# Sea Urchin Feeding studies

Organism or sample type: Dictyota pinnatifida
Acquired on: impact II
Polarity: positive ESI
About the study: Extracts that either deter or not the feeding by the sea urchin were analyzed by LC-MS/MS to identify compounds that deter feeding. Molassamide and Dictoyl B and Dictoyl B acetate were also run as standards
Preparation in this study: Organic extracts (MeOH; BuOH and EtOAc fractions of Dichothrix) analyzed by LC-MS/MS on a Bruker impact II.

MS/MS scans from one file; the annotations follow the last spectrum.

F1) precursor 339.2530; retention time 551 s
strong: 105.0695 [C8H9+] 107.0852 [C8H11+] 109.1011 [C8H13+] 119.0855 [C9H11+] 127.1114 131.0852 133.1008 143.0850 145.1008 157.1009 159.1166 171.1165 173.1322 187.1481 197.1322 199.1478 273.2208 [C19H29O+ (CH6O3 lost)] 283.2055 285.2208 [C20H29O+ (3 H2O lost)] 291.2317 [C19H31O2+ (CH4O2 lost)] 303.2313 [C20H31O2+ (2 H2O lost)] 321.2418 [C20H33O3+ (H2O lost)]
F2) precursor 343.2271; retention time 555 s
strong: 109.1008 [C8H13+] 127.1114 143.0854 145.1010 157.1012 169.1015 183.1170 283.2061 [C20H27O+ (C2H4O2 lost)] 343.2270 [C22H31O3+ precursor]
weak: 81.0699 [C6H9+] 105.0697 [C8H9+] 131.0856 155.0851 [C12H11+ (C10H20O3 lost)] 159.1167 171.1168 185.1325 194.1088 [C15H14+•] 197.1325 209.1323 [C16H17+ (C6H14O3 lost)] 211.1492 265.1955 [C20H25+ (C2H6O3 lost)] 325.2176
F3) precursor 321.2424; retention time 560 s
strong: 127.1117 145.1013 159.1169 301.2164
weak: 81.0697 [C6H9+] 105.0699 [C8H9+] 107.0856 [C8H11+] 109.1010 [C8H13+] 119.0858 [C9H11+] 128.1152 131.0855 133.1012 143.0855 157.1014 160.1205 187.1487 199.1484 211.1481 283.2061 285.2213 [C20H29O+ (2 H2O lost)] 319.2268 321.2430 [C20H33O3+ precursor]
F4) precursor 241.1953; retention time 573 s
strong: 143.0852 157.1010 183.1167 185.1322 241.1949 [C18H25+ precursor]
weak: 91.0543 [C7H7+ (C11H18 lost)] 105.0693 [C8H9+ (C10H16 lost)] 109.1009 [C8H13+ (C10H12 lost)] 119.0850 [C9H11+ (C9H14 lost)] 128.0613 [C10H8+•] 145.1009 155.0840 159.1161 169.1001 197.1333 199.1481
F5) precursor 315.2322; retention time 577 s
strong: 143.0856 175.1121 [C12H15O+ (C9H16O lost)] 315.2319 [C21H31O2+ precursor]
weak: 105.0699 [C8H9+] 109.1014 [C8H13+] 119.0854 [C9H11+ (C12H20O2 lost)] 127.1119 131.0853 145.1014 149.0957 [C10H13O+ (C11H18O lost)] 157.1014 159.0809 [C11H11O+ (C10H20O lost)] 161.0956 [C11H13O+ (C10H18O lost)] 173.0962 [C12H13O+ (C9H18O lost)] 187.1119 [C13H15O+ (C8H16O lost)] 189.1274 [C13H17O+ (C8H14O lost)] 197.1337 201.1278 [C14H17O+ (C7H14O lost)] 213.1274 [C15H17O+ (C6H14O lost)] 229.1595 283.2068 299.2006 [C20H27O2+ (CH4 lost)]
F6) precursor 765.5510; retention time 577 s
strong: 127.1115 283.2057 [C20H27O+] 301.2161 [C20H29O2+] 315.2321 [C21H31O2+] 319.2268 [C20H31O3+] 333.2425 [C21H33O3+]
weak: 109.1011 [C8H13+] 133.1010 157.1012 173.1322 175.1119 [C12H15O+] 185.1326 197.1325 215.1437 227.1433 [C16H19O+] 241.1958 259.2061 [C18H27O+] 265.1952 [C20H25+] 273.2214 [C19H29O+] 351.2530 [C21H35O4+] 365.2690 [C22H37O4+] 383.2790 [C22H39O5+]
F7) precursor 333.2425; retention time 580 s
strong: 127.1114 131.0855 143.0854 157.1009 163.1118 [C11H15O+ (C10H18O2 lost)] 315.2316 [C21H31O2+ (H2O lost)] 333.2421 [C21H33O3+ precursor]
weak: 105.0699 [C8H9+] 109.1010 [C8H13+] 119.0852 [C9H11+] 123.0802 [C8H11O+] 133.1012 145.1011 159.1166 173.1326 175.1117 [C12H15O+ (C9H18O2 lost)] 183.1165 185.1328 229.1593 241.1953 [C18H25+ (C3H8O3 lost)] 283.2064 301.2163 [C20H29O2+ (CH4O lost)]
F8) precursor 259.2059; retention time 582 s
strong: 105.0695 [C8H9+ (C10H18O lost)] 127.1118 131.0856 143.0854 145.1012 157.1016 173.1326 241.1957 259.2056 [C18H27O+ precursor]
weak: 81.0697 [C6H9+ (C12H18O lost)] 91.0541 [C7H7+ (C11H20O lost)] 93.0697 [C7H9+ (C11H18O lost)] 109.1010 [C8H13+ (C10H14O lost)] 117.0693 [C9H9+ (C9H18O lost)] 119.0856 [C9H11+ (C9H16O lost)] 129.0702 [C10H9+ (C8H18O lost)] 133.1012 147.1169 159.1164 171.1170 185.1323 231.2110 [C17H27+ (CO lost)]
F9) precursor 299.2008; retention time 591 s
strong: 127.1113 157.1007 283.2051 299.1999 [C20H27O2+ precursor]
weak: 105.0693 [C8H9+ (C12H18O2 lost)] 109.1007 [C8H13+ (C12H14O2 lost)] 119.0851 [C9H11+ (C11H16O2 lost)] 121.1009 131.0850 133.1008 143.0851 145.1008 159.0802 [C11H11O+ (C9H16O lost)] 161.0957 [C11H13O+ (C9H14O lost)] 169.1003 171.1172 173.0958 [C12H13O+ (C8H14O lost)] 175.1117 [C12H15O+ (C8H12O lost)] 185.1317 197.1324 213.1271 [C15H17O+ (C5H10O lost)] 215.1425 [C15H19O+ (C5H8O lost)]
F10) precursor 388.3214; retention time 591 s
strong: 388.3198 [C25H42NO2+ precursor]
weak: 105.0693 [C8H9+] 109.1008 [C8H13+] 146.0965 [C10H12N+] 160.1111 [C11H14N+] 172.1117 [C12H14N+] 201.1516 283.2056 300.2316 [C20H30NO+ (C5H12O lost)] 318.2434 [C20H32NO2+ (C5H10 lost)] 370.3093 [C25H40NO+ (H2O lost)]
F11) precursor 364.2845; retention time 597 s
strong: 127.1119 159.1175
weak: 71.0492 [C4H7O+] 105.0698 [C8H9+] 109.1012 [C8H13+] 119.0858 131.0856 143.0845 145.1014 157.1015 169.1019 171.1173 173.1326 183.1170 185.1328 187.1482 199.1487 211.1491 267.2117 285.2225 303.2328 364.2851 [C22H38NO3+ precursor]
F12) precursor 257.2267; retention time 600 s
strong: 131.0855 145.1013 159.1171 173.1329 187.1483 257.2273 [C19H29+ precursor]
weak: 91.0542 [C7H7+ (C12H22 lost)] 105.0698 [C8H9+ (C11H20 lost)] 119.0862 127.1118 129.0701 [C10H9+ (C9H20 lost)] 133.1013 143.0853 157.1013 201.1647
F13) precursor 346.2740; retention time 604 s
strong: 109.1012 [C8H13+] 145.1013 159.1170 187.1484 346.2745 [C22H36NO2+ precursor]
weak: 81.0697 [C6H9+] 93.0698 [C7H9+] 95.0854 [C7H11+] 105.0698 [C8H9+] 107.0856 [C8H11+] 119.0856 [C9H11+] 121.1012 131.0856 133.1014 143.0856 147.1170 157.1014 171.1171 185.1327 199.1485 213.1643 [C16H21+ (C6H15NO2 lost)] 269.2266 [C20H29+ (C2H7NO2 lost)]
F14) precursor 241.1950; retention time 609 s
strong: 128.0623 [C10H8+•] 143.0856 157.1017 185.1331 241.1956 [C18H25+ precursor]
weak: 91.0533 105.0703 [C8H9+ (C10H16 lost)] 117.0691 [C9H9+ (C9H16 lost)] 155.0855 [C12H11+ (C6H14 lost)] 159.1183 171.1178 183.1173 199.1486 239.1796
F15) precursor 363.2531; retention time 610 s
strong: 81.0695 [C6H9+] 105.0700 [C8H9+] 109.1013 [C8H13+] 119.0857 [C9H11+] 127.1118 133.1014 145.1012 157.1019 159.1169 171.1175 173.1328 175.1117 [C12H15O+ (C10H20O3 lost)] 185.1320 197.1329 199.1481 211.1488 267.2111 [C20H27+ (C2H8O4 lost)] 283.2061 [C20H27O+ (C2H8O3 lost)] 285.2222 301.2169 [C20H29O2+ (C2H6O2 lost)]
weak: 143.0851 255.2108 [C19H27+ (C3H8O4 lost)]
F16) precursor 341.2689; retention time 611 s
strong: 81.0694 [C6H9+] 95.0854 [C7H11+] 105.0697 [C8H9+] 107.0856 [C8H11+] 109.1012 [C8H13+] 119.0854 [C9H11+] 121.1007 133.1009 135.1173 [C10H15+] 143.0855 145.1011 147.1171 157.1015 159.1169 171.1167 269.2266 [C20H29+ (H8O4 lost)] 283.2057 287.2376 [C20H31O+ (3 H2O lost)] 305.2476 [C20H33O2+ (2 H2O lost)]
weak: 127.1117 173.1327 177.1277 [C12H17O+ (C8H20O3 lost)]
F17) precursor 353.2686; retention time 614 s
strong: 105.0694 [C8H9+] 109.1007 [C8H13+] 119.0852 [C9H11+] 127.1114 133.1004 143.0853 145.1008 157.1009 159.1163 171.1164 187.1477 199.1480 255.2100 [C19H27+ (C2H10O4 lost)] 273.2208 [C19H29O+ (C2H8O3 lost)] 285.2206 [C20H29O+ (CH8O3 lost)] 303.2314 [C20H31O2+ (CH6O2 lost)] 305.2469 [C20H33O2+ (CH4O2 lost)]
weak: 107.0853 [C8H11+] 131.0849 147.1167 173.1320 335.2580 [C21H35O3+ (H2O lost)]
F18) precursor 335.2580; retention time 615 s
strong: 93.0696 [C7H9+] 105.0693 [C8H9+] 107.0849 [C8H11+] 109.1007 [C8H13+] 119.0851 [C9H11+] 127.1113 131.0854 133.1007 143.0848 145.1007 157.1008 159.1162 171.1165 173.1323 185.1324 187.1481 199.1480 273.2209 [C19H29O+ (C2H6O2 lost)] 285.2210 [C20H29O+ (CH6O2 lost)] 301.2159 [C20H29O2+ (CH6O lost)] 303.2315 [C20H31O2+ (CH4O lost)] 305.2476 [C20H33O2+ (CH2O lost)]
F19) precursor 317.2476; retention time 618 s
strong: 97.0645 [C6H9O+] 105.0696 [C8H9+] 107.0853 [C8H11+] 109.1007 [C8H13+] 119.0855 [C9H11+ (C12H22O2 lost)] 125.0960 [C8H13O+ (C13H20O lost)] 127.1117 131.0853 133.1009 143.0856 145.1010 147.1171 157.1011 159.1169 161.0959 [C11H13O+ (C10H20O lost)] 171.1162 197.1324 199.1484 283.2051 [C20H27O+ (CH6O lost)] 285.2216 [C20H29O+ (CH4O lost)] 299.2005 301.2161 [C20H29O2+ (CH4 lost)]
F20) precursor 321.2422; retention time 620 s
strong: 81.0695 [C6H9+] 93.0696 [C7H9+] 95.0853 [C7H11+] 105.0695 [C8H9+] 107.0853 [C8H11+] 109.1007 [C8H13+] 119.0853 [C9H11+] 121.1010 123.0803 [C8H11O+ (C12H22O2 lost)] 127.1116 133.1010 135.0802 [C9H11O+ (C11H22O2 lost)] 145.1011 157.1010 159.1169 161.1326 [C12H17+ (C8H16O3 lost)] 199.1483 283.2056 285.2211 [C20H29O+ (2 H2O lost)] 301.2166 303.2317 [C20H31O2+ (H2O lost)] 319.2263
F21) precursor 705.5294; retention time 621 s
strong: 127.1111 273.2205 [C19H29O+] 285.2205 [C20H29O+] 303.2310 [C20H31O2+] 305.2468 [C20H33O2+] 317.2466 [C21H33O2+] 335.2572 [C21H35O3+] 353.2675 [C21H37O4+]
weak: 109.1007 [C8H13+] 145.1005 147.1163 157.1006 159.1163 171.1162 173.1314 187.1477 199.1477 211.1476 255.2106 [C19H27+] 267.2102 [C20H27+] 301.2153 [C20H29O2+] 323.2572 [C20H35O3+]
F22) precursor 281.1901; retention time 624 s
strong: 109.1006 [C8H13+ (C12H12O lost)] 127.1112 143.0853 145.1003 155.0854 [C12H11+ (C8H14O lost)] 157.1009 167.0853 [C13H11+ (C7H14O lost)] 169.1005 179.0847 [C14H11+ (C6H14O lost)] 183.1160 195.1167 [C15H15+ (C5H10O lost)] 197.1321 199.1118 [C14H15O+ (C6H10 lost)] 209.1319 [C16H17+ (C4H8O lost)] 227.1419 [C16H19O+ (C4H6 lost)] 265.1941 281.1895 [C20H25O+ precursor]
weak: 171.1162 185.1314 207.1167 [C16H15+ (C4H10O lost)] 211.1477 223.1479 [C17H19+ (C3H6O lost)]
F23) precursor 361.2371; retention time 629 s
strong: 109.1009 [C8H13+] 283.2056 [C20H27O+ (C2H6O3 lost)] 301.2157 [C20H29O2+ (C2H4O2 lost)]
weak: 67.0539 [C5H7+] 81.0696 [C6H9+] 95.0854 [C7H11+] 105.0694 [C8H9+] 119.0853 [C9H11+] 121.1010 127.1117 133.1012 145.1012 157.1011 159.1166 161.0964 [C11H13O+] 171.1167 173.0962 [C12H13O+ (C10H20O3 lost)] 175.1121 [C12H15O+ (C10H18O3 lost)] 185.1323 281.1903 [C20H25O+ (C2H8O3 lost)] 299.2007 [C20H27O2+ (C2H6O2 lost)] 361.2378 [C22H33O4+ precursor]
F24) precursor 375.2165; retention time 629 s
strong: 122.0726 [C8H10O+•] 135.0806 [C9H11O+] 315.1960 [C20H27O3+ (C2H4O2 lost)] 333.2064 [C20H29O4+ (C2H2O lost)] 375.2167 [C22H31O5+ precursor]
weak: 95.0487 [C6H7O+] 105.0692 [C8H9+] 109.1012 [C8H13+] 121.0646 [C8H9O+] 127.1117 133.0647 [C9H9O+] 143.0852 147.0800 [C10H11O+] 148.0881 [C10H12O+•] 149.0951 [C10H13O+] 157.1010 165.0910 [C10H13O2+] 173.0966 [C12H13O+] 183.1162 201.1273 [C14H17O+ (C8H14O4 lost)] 287.2011 [C19H27O2+ (C3H4O3 lost)] 373.2349
F25) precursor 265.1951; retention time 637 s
strong: 157.1012 169.1017 171.1163 183.1169 195.1155 [C15H15+ (C5H10 lost)] 197.1322 209.1322 [C16H17+ (C4H8 lost)] 211.1475 223.1460 265.1949 [C20H25+ precursor]
weak: 81.0693 [C6H9+ (C14H16 lost)] 93.0693 [C7H9+ (C13H16 lost)] 105.0687 [C8H9+ (C12H16 lost)] 119.0850 [C9H11+ (C11H14 lost)] 131.0851 142.0770 [C11H10+•] 145.1013 155.0853 [C12H11+ (C8H14 lost)] 179.0847 [C14H11+ (C6H14 lost)] 181.1008 [C14H13+ (C6H12 lost)] 185.1322 225.1638 [C17H21+ (C3H4 lost)]

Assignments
F1 (339.2530): Composition C20H35O4+; not identified further. Class: Prenol lipids.
F2 (343.2271): Composition C22H31O3+; not identified further.
F3 (321.2424): Composition C20H33O3+; not identified further.
F4 (241.1953): Composition C18H25+; not identified further.
F5 (315.2322): Composition C21H31O2+; not identified further. Possibly an in-source product of F6.
F6 (765.5510): Composition C44H77O10+; not identified further.
F7 (333.2425): Composition C21H33O3+; not identified further. Co-elutes with F6, which gives this ion as a fragment: possibly formed in the source.
F8 (259.2059): Composition C18H27O+; not identified further.
F9 (299.2008): Composition C20H27O2+; not identified further.
F10 (388.3214): Tentative composition C25H42NO2+.
F11 (364.2845): Composition C22H38NO3+; not identified further.
F12 (257.2267): Composition C19H29+; not identified further.
F13 (346.2740): Composition C22H36NO2+; not identified further.
F14 (241.1950): Composition C18H25+; not identified further.
F15 (363.2531): Composition C22H35O4+; not identified further.
F16 (341.2689): Ion C20H37O4+, likely [M+H]+ of C20H36O4; structure open.
F17 (353.2686): Ion C21H37O4+, likely [M+H]+ of C21H36O4; structure open.
F18 (335.2580): Composition C21H35O3+; not identified further. Co-elutes with F17, which gives this ion as a fragment: possibly formed in the source.
F19 (317.2476): Composition C21H33O2+; not identified further.
F20 (321.2422): Composition C20H33O3+; not identified further.
F21 (705.5294): Composition C42H73O8+; not identified further.
F22 (281.1901): Composition C20H25O+; not identified further.
F23 (361.2371): Composition C22H33O4+; not identified further.
F24 (375.2165): Composition C22H31O5+; not identified further.
F25 (265.1951): Composition C20H25+; not identified further.
